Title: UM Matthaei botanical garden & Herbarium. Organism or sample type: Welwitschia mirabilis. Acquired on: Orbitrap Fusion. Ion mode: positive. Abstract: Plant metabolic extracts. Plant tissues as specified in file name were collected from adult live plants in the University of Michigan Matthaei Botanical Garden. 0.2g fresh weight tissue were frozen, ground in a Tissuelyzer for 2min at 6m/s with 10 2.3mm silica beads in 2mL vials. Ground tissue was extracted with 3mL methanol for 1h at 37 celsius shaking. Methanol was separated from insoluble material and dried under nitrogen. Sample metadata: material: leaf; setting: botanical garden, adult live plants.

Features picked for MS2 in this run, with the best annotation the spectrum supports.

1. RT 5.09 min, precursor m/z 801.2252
621.1645,0.06 [C25H33O18+]; 553.1347,0.09 [C28H25O12+]; 501.8242,0.05; 489.3433,0.06; 487.1222,0.19 [C24H23O11+]; 451.1019,0.14 [C24H19O9+]; 445.1137,0.10 [C22H21O10+]; 433.0905,0.05 [C24H17O8+]; 421.0915,0.07 [C23H17O8+]; 409.0919,0.32 [C22H17O8+]; 385.0911,0.08 [C20H17O8+]; 367.0820,0.13 [C20H15O7+]; 343.0811,0.33 [C18H15O7+]; 177.0546,1.00 [C10H9O3+]; 145.0287,0.10 [C9H5O2+]; 116.9539,0.05; 97.1245,0.04
Interpretation: [M+H]+ of C38H40O19: isoscoparin 2''-[6-(E)-feruloylglucoside], COc1cc(C=CC(=O)OCC2OC(OC3C(c4c(O)cc5oc(-c6ccc(O)c(OC)c6)cc(=O)c5c4O)OC(CO)C(O)C3O)C(O)C(O)C2O)ccc1O, or an isomer much like it. (p = 0.90)

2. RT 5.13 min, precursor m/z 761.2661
746.0129,0.11; 623.2137,0.11 [C33H35O12+]; 605.2012,0.26; 563.1956,0.08 [C24H35O15+]; 541.1299,0.10; 523.1245,0.62 [C27H23O11+]; 499.1210,0.09; 487.1011,0.09; 481.1119,0.13 [C25H21O10+]; 475.1223,0.27 [C23H23O11+]; 457.8358,0.07; 457.1116,0.30 [C23H21O10+]; 445.0887,0.13; 439.1002,0.14; 421.0919,1.00 [C23H17O8+]; 409.0865,0.14; 403.0808,0.19 [C23H15O7+]; 391.0811,0.16 [C22H15O7+]; 379.0819,0.49 [C21H15O7+]; 355.0808,0.33 [C19H15O7+]; 337.0720,0.41 [C19H13O6+]; 325.0697,0.09 [C18H13O6+]; 313.0708,0.20 [C17H13O6+]; 307.0613,0.11 [C18H11O5+]; 195.9467,0.07; 149.0963,0.21 [C10H13O+]; 121.1013,0.24 [C9H13+]; 93.0703,0.20 [C7H9+]
Interpretation: Ion C37H45O17+, likely [M+H]+ of C37H44O17; structure open. (p = 0.96)

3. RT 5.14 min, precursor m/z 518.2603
273.1484,0.04 [C17H21O3+]; 231.1383,0.05 [C15H19O2+]; 207.1380,1.00 [C13H19O2+]; 189.1274,0.25 [C13H17O+]; 145.0498,0.04 [C6H9O4+]; 133.0648,0.18 [C9H9O+]; 133.0498,0.03; 132.0658,0.03; 127.0391,0.04 [C6H7O3+]; 115.0392,0.14 [C5H7O3+]; 113.0962,0.15 [C7H13O+]; 107.0496,0.12 [C7H7O+]; 97.0288,0.10 [C5H5O2+]; 85.0289,0.06 [C4H5O2+]; 73.0292,0.13 [C3H5O2+]; 69.0344,0.03
Interpretation: Ion C24H40NO11+, likely [M+NH4]+ of C24H36O11; structure open. (p = 0.99)
